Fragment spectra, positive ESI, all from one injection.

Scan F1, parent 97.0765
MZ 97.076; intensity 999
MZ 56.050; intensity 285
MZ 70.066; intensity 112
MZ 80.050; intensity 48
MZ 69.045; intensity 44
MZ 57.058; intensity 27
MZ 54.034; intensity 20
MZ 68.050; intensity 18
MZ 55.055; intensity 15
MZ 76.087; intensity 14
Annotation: Ion formula C5H9N2+; adduct and structure open. Elutes at 12.7 min.
Peak formulas, by exact mass: 54.034 C3H4N+ (C2H5N lost); 55.055 C4H7+ (CH2N2 lost); 56.050 C3H6N+ (C2H3N lost); 68.050 C4H6N+ (CH3N lost); 69.045 C3H5N2+ (C2H4 lost); 70.066 C4H8N+ (HCN lost); 80.050 C5H6N+ (NH3 lost); 97.076 C5H9N2+ precursor

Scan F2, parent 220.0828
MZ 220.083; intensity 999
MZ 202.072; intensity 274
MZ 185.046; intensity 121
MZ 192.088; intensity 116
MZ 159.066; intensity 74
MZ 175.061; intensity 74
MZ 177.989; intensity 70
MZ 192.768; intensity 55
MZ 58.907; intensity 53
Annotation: C9H10N5O2+; most likely C9H9N5O2 as [M+H]+. No structure assigned. Class: Pteridines and derivatives. Elutes at 12.8 min.
Structure candidates for C9H9N5O2 [M+H]+, most likely first: 0.27 2-amino-6-propanoyl-3H-pteridin-4-one, CCC(=O)c1cnc2nc(N)[nH]c(=O)c2n1; 0.04 Nc1nc2n[nH]c(CC#CCO)c2c(=O)[nH]1; 0.69 not listed
Peak formulas, by exact mass: 159.066 C8H7N4+ (CH3NO2 lost); 175.061 C8H7N4O+ (CH3NO lost); 185.046 C9H5N4O+ (H2O + NH3 lost); 192.088 C8H10N5O+ (CO lost); 202.072 C9H8N5O+ (H2O lost); 220.083 C9H10N5O2+ precursor

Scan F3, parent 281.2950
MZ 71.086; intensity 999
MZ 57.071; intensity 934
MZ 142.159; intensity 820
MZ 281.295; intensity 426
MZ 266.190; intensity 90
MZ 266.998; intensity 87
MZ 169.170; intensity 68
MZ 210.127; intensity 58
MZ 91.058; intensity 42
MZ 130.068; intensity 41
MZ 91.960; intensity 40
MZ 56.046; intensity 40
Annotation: C18H37N2+; most likely C18H36N2 as [M+H]+. No structure assigned. Elutes at 13.0 min.
Peak formulas, by exact mass: 57.071 C4H9+; 71.086 C5H11+; 142.159 C9H20N+; 169.170 C10H21N2+; 281.295 C18H37N2+ precursor

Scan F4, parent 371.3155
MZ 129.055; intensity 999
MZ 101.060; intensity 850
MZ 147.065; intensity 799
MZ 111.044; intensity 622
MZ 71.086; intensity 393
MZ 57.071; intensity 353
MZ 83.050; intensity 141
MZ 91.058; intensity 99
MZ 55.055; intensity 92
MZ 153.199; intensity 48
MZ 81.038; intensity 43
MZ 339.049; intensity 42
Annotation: Neutral formula C22H42O4 ([M+H]+); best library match Di(2-ethylhexyl) adipate, SMILES CCCCC(CC)COC(=O)CCCCC(=O)OCC(CC)CCCC. Isomers are not excluded. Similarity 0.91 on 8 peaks. Elutes at 13.1 min.
Peak formulas, by exact mass: 55.055 C4H7+; 57.071 C4H9+; 71.086 C5H11+; 83.050 C5H7O+; 101.060 C5H9O2+; 111.044 C6H7O2+; 129.055 C6H9O3+; 147.065 C6H11O4+

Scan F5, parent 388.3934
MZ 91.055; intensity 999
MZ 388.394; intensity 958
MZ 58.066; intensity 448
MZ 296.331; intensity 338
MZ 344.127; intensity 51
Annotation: [M]+ of C27H50N: N-Benzyldimethylstearyl ammonium, CCCCCCCCCCCCCCCCCC[N+](C)(C)Cc1ccccc1, or an isomer much like it. Elutes at 13.4 min.
Structure candidates for C27H50N [M]+, most likely first: 0.97 N-Benzyldimethylstearyl ammonium, CCCCCCCCCCCCCCCCCC[N+](C)(C)Cc1ccccc1; 0.03 not listed
Peak formulas, by exact mass: 58.066 C3H8N+; 91.055 C7H7+; 388.394 C27H50N+ precursor

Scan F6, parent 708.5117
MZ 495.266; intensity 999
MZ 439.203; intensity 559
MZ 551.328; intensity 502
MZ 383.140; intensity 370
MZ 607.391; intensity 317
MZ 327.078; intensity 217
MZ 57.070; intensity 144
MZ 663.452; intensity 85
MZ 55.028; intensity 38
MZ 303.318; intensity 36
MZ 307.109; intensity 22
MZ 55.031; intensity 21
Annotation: No confident match or formula. Elutes at 14.5 min.

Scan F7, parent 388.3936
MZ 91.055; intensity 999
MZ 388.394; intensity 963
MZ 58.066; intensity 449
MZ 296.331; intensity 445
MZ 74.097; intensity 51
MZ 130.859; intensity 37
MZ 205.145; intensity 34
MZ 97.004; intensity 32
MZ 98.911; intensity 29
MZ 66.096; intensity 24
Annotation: [M]+ of C27H50N: N-Benzyldimethylstearyl ammonium, CCCCCCCCCCCCCCCCCC[N+](C)(C)Cc1ccccc1, or an isomer much like it. Elutes at 14.5 min.
Structure candidates for C27H50N [M]+, most likely first: 0.97 N-Benzyldimethylstearyl ammonium, CCCCCCCCCCCCCCCCCC[N+](C)(C)Cc1ccccc1; 0.03 not listed
Peak formulas, by exact mass: 58.066 C3H8N+; 74.097 C4H12N+; 91.055 C7H7+; 296.331 C20H42N+ (C7H8 lost); 388.394 C27H50N+ precursor

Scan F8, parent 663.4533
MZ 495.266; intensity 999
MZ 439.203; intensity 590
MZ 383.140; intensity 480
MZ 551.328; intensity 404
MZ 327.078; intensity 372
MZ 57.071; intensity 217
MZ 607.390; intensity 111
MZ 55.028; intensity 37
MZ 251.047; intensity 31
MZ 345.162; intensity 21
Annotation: No confident match or formula. Elutes at 14.5 min.

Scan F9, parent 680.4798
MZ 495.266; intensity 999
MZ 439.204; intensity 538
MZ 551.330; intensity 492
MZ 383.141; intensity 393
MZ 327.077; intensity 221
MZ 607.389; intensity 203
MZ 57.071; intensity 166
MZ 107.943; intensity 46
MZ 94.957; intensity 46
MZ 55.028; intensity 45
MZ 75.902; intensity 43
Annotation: [M+NH4]+ of C42H63O4P: Tris(2,4-di-tert-butylphenyl)phosphate, CC(C)(C)c1ccc(OP(=O)(Oc2ccc(C(C)(C)C)cc2C(C)(C)C)Oc2ccc(C(C)(C)C)cc2C(C)(C)C)c(C(C)(C)C)c1, or an isomer much like it. Elutes at 14.6 min.
Structure candidates for C42H63O4P [M+NH4]+, most likely first: 0.41 Tris(2,4-di-tert-butylphenyl)phosphate, CC(C)(C)c1ccc(OP(=O)(Oc2ccc(C(C)(C)C)cc2C(C)(C)C)Oc2ccc(C(C)(C)C)cc2C(C)(C)C)c(C(C)(C)C)c1; 0.59 not listed
Peak formulas, by exact mass: 57.071 C4H9+; 383.141 C22H24O4P+; 439.204 C26H32O4P+; 495.266 C30H40O4P+; 551.330 C34H48O4P+

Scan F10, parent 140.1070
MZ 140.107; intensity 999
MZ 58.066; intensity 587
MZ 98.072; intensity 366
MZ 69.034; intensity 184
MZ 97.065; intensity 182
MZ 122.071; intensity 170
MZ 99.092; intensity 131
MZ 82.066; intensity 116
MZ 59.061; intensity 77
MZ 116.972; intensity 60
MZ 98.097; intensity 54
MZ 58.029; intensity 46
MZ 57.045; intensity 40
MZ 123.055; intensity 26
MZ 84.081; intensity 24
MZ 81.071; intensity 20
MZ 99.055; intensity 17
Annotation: Ion formula C8H14NO+; adduct and structure open. Elutes at 14.7 min.
Peak formulas, by exact mass: 58.029 C2H4NO+ (C6H10 lost); 58.066 C3H8N+ (C5H6O lost); 69.034 C4H5O+ (C4H9N lost); 82.066 C5H8N+ (C3H6O lost); 84.081 C5H10N+ (C3H4O lost); 97.065 C6H9O+ (C2H5N lost); 98.097 C6H12N+ (C2H2O lost); 140.107 C8H14NO+ precursor

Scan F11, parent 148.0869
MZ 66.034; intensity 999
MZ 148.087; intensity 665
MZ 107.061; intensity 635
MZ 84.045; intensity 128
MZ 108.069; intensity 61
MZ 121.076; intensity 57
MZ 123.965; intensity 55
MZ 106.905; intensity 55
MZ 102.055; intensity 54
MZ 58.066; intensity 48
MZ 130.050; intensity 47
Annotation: Ion formula C8H10N3+; adduct and structure open. Elutes at 14.7 min.
Peak formulas, by exact mass: 66.034 C4H4N+ (C4H6N2 lost); 107.061 C6H7N2+ (C2H3N lost); 121.076 C7H9N2+ (HCN lost); 148.087 C8H10N3+ precursor

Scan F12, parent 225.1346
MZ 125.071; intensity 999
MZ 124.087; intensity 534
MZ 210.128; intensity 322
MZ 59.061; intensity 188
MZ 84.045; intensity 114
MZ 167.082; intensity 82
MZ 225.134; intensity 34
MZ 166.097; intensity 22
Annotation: Ion formula C10H17N4O2+; adduct and structure open. Another ion of the same compound would help confirm this. Elutes at 14.7 min.
Peak formulas, by exact mass: 59.061 C2H7N2+; 84.045 C4H6NO+; 124.087 C6H10N3+; 125.071 C6H9N2O+; 167.082 C8H11N2O2+ (C2H6N2 lost); 225.134 C10H17N4O2+ precursor

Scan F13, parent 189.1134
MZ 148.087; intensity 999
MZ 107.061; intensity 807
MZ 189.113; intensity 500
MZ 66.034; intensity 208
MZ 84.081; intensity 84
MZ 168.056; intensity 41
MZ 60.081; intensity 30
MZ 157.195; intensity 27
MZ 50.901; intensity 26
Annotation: Ion formula C10H13N4+; adduct and structure open. Elutes at 14.8 min.
Peak formulas, by exact mass: 66.034 C4H4N+; 84.081 C5H10N+; 107.061 C6H7N2+ (C4H6N2 lost); 148.087 C8H10N3+ (C2H3N lost); 189.113 C10H13N4+ precursor

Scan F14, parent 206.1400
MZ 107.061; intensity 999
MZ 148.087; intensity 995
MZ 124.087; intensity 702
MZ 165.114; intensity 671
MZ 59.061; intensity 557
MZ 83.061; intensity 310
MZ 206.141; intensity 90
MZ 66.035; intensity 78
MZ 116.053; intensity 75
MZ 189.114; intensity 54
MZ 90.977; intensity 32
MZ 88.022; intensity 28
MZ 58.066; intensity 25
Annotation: Ion formula C10H16N5+; adduct and structure open. Elutes at 14.8 min.
Peak formulas, by exact mass: 59.061 C2H7N2+; 66.035 C4H4N+; 83.061 C4H7N2+; 107.061 C6H7N2+ (C4H9N3 lost); 124.087 C6H10N3+ (C4H6N2 lost); 148.087 C8H10N3+ (C2H6N2 lost); 165.114 C8H13N4+ (C2H3N lost); 189.114 C10H13N4+ (NH3 lost); 206.141 C10H16N5+ precursor

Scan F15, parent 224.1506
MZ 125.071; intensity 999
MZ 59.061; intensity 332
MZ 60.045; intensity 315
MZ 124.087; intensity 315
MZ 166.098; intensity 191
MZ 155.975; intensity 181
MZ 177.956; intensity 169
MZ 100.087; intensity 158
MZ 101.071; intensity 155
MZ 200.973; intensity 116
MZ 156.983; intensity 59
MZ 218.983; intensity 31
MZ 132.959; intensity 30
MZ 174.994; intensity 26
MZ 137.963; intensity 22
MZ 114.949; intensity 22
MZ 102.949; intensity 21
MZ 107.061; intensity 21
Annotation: Ion formula C10H18N5O+; adduct and structure open. Another ion of the same compound would help confirm this. Elutes at 14.8 min.
Peak formulas, by exact mass: 59.061 C2H7N2+; 60.045 C2H6NO+; 100.087 C4H10N3+; 101.071 C4H9N2O+; 124.087 C6H10N3+; 125.071 C6H9N2O+ (C4H9N3 lost); 166.098 C8H12N3O+ (C2H6N2 lost)

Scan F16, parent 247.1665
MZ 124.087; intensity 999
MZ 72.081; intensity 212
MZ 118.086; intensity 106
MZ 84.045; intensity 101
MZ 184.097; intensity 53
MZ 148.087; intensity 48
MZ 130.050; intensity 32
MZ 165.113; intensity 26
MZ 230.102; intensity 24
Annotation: Ion formula C12H19N6+; adduct and structure open. Another ion of the same compound would help confirm this. Elutes at 14.9 min.
Peak formulas, by exact mass: 72.081 C4H10N+; 124.087 C6H10N3+; 148.087 C8H10N3+ (C4H9N3 lost)

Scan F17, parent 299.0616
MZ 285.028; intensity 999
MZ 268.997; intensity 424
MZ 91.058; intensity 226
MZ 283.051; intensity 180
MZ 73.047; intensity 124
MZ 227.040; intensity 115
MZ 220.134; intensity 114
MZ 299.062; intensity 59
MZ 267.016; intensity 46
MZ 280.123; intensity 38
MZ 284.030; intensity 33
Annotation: No confident match or formula. Elutes at 16.6 min.

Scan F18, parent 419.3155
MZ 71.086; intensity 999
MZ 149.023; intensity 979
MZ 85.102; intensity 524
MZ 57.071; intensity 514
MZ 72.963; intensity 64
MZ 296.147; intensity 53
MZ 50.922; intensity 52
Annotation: Not annotated. Elutes at 17.0 min.

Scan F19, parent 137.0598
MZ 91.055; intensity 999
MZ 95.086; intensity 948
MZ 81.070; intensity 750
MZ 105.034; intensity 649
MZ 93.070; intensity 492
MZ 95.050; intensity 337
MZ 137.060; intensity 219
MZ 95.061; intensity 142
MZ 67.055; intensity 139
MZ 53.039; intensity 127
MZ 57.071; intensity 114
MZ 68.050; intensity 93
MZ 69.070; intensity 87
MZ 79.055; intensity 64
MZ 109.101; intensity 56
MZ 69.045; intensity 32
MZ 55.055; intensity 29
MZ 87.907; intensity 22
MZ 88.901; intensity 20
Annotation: C8H9O2+; most likely C8H8O2 as [M+H]+. No structure assigned. Elutes at 17.3 min.
Structure candidates for C8H8O2 [M+H]+, most likely first: 0.32 Methyl benzoate, COC(=O)c1ccccc1; 0.68 not listed
Peak formulas, by exact mass: 53.039 C4H5+ (C4H4O2 lost); 67.055 C5H7+ (C3H2O2 lost); 79.055 C6H7+ (C2H2O2 lost); 81.070 C6H9+ (C2O2 lost); 91.055 C7H7+ (CH2O2 lost); 93.070 C7H9+ (CO2 lost); 95.050 C6H7O+ (C2H2O lost); 105.034 C7H5O+ (CH4O lost); 137.060 C8H9O2+ precursor

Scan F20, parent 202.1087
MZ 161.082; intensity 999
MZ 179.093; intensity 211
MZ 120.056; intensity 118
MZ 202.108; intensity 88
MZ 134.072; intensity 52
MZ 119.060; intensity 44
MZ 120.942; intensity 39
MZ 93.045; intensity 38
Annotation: Ion formula C10H12N5+; adduct and structure open. Elutes at 17.4 min.
Peak formulas, by exact mass: 119.060 C7H7N2+ (C3H5N3 lost); 120.056 C6H6N3+ (C4H6N2 lost); 134.072 C7H8N3+ (C3H4N2 lost); 161.082 C8H9N4+ (C2H3N lost); 202.108 C10H12N5+ precursor

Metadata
Species: Synechococcus elongatus
Instrument: Q Exactive HF
Study design: Native and non-targeted metabolomics of cell extracts from Synechococcus elongatus PCC 7942 and Escherichia coli, wild type versus a deletion of the cutA gene, extracted with 20% or 80% methanol. Media (BG11, LB) are included as controls.
Preparation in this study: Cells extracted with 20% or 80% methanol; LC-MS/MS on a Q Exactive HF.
Sample metadata: strain: PCC 7942; genotype: wild type; extract: 20% methanol
Title: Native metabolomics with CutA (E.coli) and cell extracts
